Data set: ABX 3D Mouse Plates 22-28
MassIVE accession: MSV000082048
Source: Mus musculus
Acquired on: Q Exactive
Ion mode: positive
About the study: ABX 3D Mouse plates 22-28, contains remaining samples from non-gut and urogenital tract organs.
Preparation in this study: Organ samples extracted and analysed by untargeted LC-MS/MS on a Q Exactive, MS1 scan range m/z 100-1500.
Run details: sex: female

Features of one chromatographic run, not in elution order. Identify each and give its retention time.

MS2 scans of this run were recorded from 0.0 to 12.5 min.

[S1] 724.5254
Mz 67.0545 | RelativeIntensity 8 | ann C5H7+
Mz 69.0335 | RelativeIntensity 7 | ann C4H5O+
Mz 69.0701 | RelativeIntensity 9 | ann C5H9+
Mz 81.0701 | RelativeIntensity 27 | ann C6H9+
Mz 93.0698 | RelativeIntensity 8 | ann C7H9+
Mz 95.0857 | RelativeIntensity 12 | ann C7H11+
Mz 97.1014 | RelativeIntensity 11 | ann C7H13+
Mz 104.0777 | RelativeIntensity 7
Mz 109.0209 | RelativeIntensity 6
Mz 120.9662 | RelativeIntensity 72
Mz 121.1014 | RelativeIntensity 13 | ann C9H13+
Mz 135.1174 | RelativeIntensity 8 | ann C10H15+
Mz 164.0086 | RelativeIntensity 100 | ann C2H8NNaO4P+
Mz 165.9016 | RelativeIntensity 7
Mz 211.2036 | RelativeIntensity 7
Mz 279.2692 | RelativeIntensity 11 | ann C19H35O+
Mz 547.7603 | RelativeIntensity 9
C39H76NNaO7P+; most likely C39H76NO7P as [M+Na]+. No structure assigned. Confidence 0.94. Observed at 554 s.

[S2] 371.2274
Mz 72.8805 | RelativeIntensity 2
Mz 89.0598 | RelativeIntensity 100 | ann C4H9O2+
Mz 133.0859 | RelativeIntensity 44 | ann C6H13O3+
Mz 177.1120 | RelativeIntensity 13 | ann C8H17O4+
[M+H]+ of C16H34O9: Octaethylene glycol, OCCOCCOCCOCCOCCOCCOCCOCCO, or an isomer much like it. Confidence 0.93. Observed at 440 s.
Possible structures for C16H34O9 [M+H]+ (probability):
Octaethylene glycol, OCCOCCOCCOCCOCCOCCOCCOCCO, p=0.46
other, p=0.54

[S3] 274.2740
Mz 70.0655 | RelativeIntensity 3 | ann C4H8N+
Mz 88.0759 | RelativeIntensity 5 | ann C4H10NO+
Mz 106.0865 | RelativeIntensity 4 | ann C4H12NO2+
Mz 164.9979 | RelativeIntensity 2
Mz 251.8648 | RelativeIntensity 3
Mz 256.1697 | RelativeIntensity 3
Mz 256.2642 | RelativeIntensity 3 | ann C16H34NO+ loss of H2O
Mz 274.2740 | RelativeIntensity 100 | ann C16H36NO2+ precursor
Composition C16H36NO2+; not identified further. Confidence 1.00. Observed at 463 s.
Possible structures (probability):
Palmitic acid, CCCCCCCCCCCCCCCC(=O)O as [M+NH4]+, p=0.30
Lauryldiethanolamine, CCCCCCCCCCCCN(CCO)CCO as [M+H]+, p=0.15
other, p=0.55

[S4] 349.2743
Mz 51.9382 | RelativeIntensity 4
Mz 53.0597 | RelativeIntensity 6
Mz 123.0805 | RelativeIntensity 12 | ann C8H11O+
Mz 179.1432 | RelativeIntensity 38 | ann C12H19O+
Mz 293.2111 | RelativeIntensity 12 | ann C18H29O3+ loss of C4H8
Mz 349.2740 | RelativeIntensity 100 | ann C22H37O3+ precursor
Composition C22H37O3+; not identified further. Confidence 0.94. Observed at 477 s.
Possible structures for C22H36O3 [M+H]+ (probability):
CCCC=Cc1oc(CCCCCCCCCCC(=O)O)c(C)c1C, p=0.30
other, p=0.70

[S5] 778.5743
Mz 55.0548 | RelativeIntensity 11 | ann C4H7+
Mz 57.0340 | RelativeIntensity 45 | ann C3H5O+
Mz 57.0704 | RelativeIntensity 94 | ann C4H9+
Mz 67.0546 | RelativeIntensity 40 | ann C5H7+
Mz 69.0703 | RelativeIntensity 9 | ann C5H9+
Mz 71.0858 | RelativeIntensity 100 | ann C5H11+
Mz 79.0544 | RelativeIntensity 10 | ann C6H7+
Mz 81.0700 | RelativeIntensity 32 | ann C6H9+
Mz 83.0858 | RelativeIntensity 10 | ann C6H11+
Mz 85.1013 | RelativeIntensity 62 | ann C6H13+
Mz 91.0544 | RelativeIntensity 14 | ann C7H7+
Mz 93.0700 | RelativeIntensity 37 | ann C7H9+
Mz 95.0855 | RelativeIntensity 37 | ann C7H11+
Mz 105.0702 | RelativeIntensity 9 | ann C8H9+
Mz 119.0855 | RelativeIntensity 14 | ann C9H11+
Mz 121.1011 | RelativeIntensity 12 | ann C9H13+
Mz 131.0857 | RelativeIntensity 11 | ann C10H11+
Mz 133.1008 | RelativeIntensity 25 | ann C10H13+
Mz 184.0737 | RelativeIntensity 9 | ann C5H15NO4P+
Mz 386.2743 | RelativeIntensity 11
Mz 389.3045 | RelativeIntensity 95 | ann C25H41O3+
Mz 390.2783 | RelativeIntensity 29
Composition C45H81NO7P+; not identified further. Confidence 0.92. Observed at 506 s.

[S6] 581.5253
Mz 57.0705 | RelativeIntensity 6 | ann C4H9+
Mz 90.1122 | RelativeIntensity 5
Mz 108.1240 | RelativeIntensity 6
Mz 128.9008 | RelativeIntensity 6
Mz 279.2806 | RelativeIntensity 14 | ann C18H35N2+
Mz 280.2637 | RelativeIntensity 100 | ann C18H34NO+
Mz 281.2954 | RelativeIntensity 34 | ann C18H37N2+
Mz 282.2788 | RelativeIntensity 99 | ann C18H36NO+
Mz 297.2899 | RelativeIntensity 24 | ann C18H37N2O+
Mz 299.3061 | RelativeIntensity 24 | ann C18H39N2O+
Mz 405.1881 | RelativeIntensity 7
Mz 535.5204 | RelativeIntensity 25 | ann C34H67N2O2+ loss of CH2O2
Ion formula probably C35H69N2O4+. Confidence 0.72. Observed at 573 s.

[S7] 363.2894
Mz 67.0549 | RelativeIntensity 3 | ann C5H7+
Mz 69.0703 | RelativeIntensity 3 | ann C5H9+
Mz 81.0701 | RelativeIntensity 4 | ann C6H9+
Mz 92.9932 | RelativeIntensity 2
Mz 95.0851 | RelativeIntensity 3 | ann C7H11+
Mz 105.0694 | RelativeIntensity 3
Mz 107.8801 | RelativeIntensity 3
Mz 109.1011 | RelativeIntensity 3 | ann C8H13+
Mz 119.0855 | RelativeIntensity 3 | ann C9H11+
Mz 123.0805 | RelativeIntensity 24 | ann C8H11O+
Mz 123.1171 | RelativeIntensity 3 | ann C9H15+
Mz 179.1431 | RelativeIntensity 64 | ann C12H19O+
Mz 180.1470 | RelativeIntensity 4
Mz 198.1089 | RelativeIntensity 3
Mz 278.0818 | RelativeIntensity 3
Mz 307.2271 | RelativeIntensity 5 | ann C19H31O3+ loss of C4H8
Mz 333.8384 | RelativeIntensity 3
Mz 363.2894 | RelativeIntensity 100 | ann C23H39O3+ precursor
Composition C23H39O3+; not identified further. Likely class: Fatty Acyls. Confidence 1.00. Observed at 480 s.
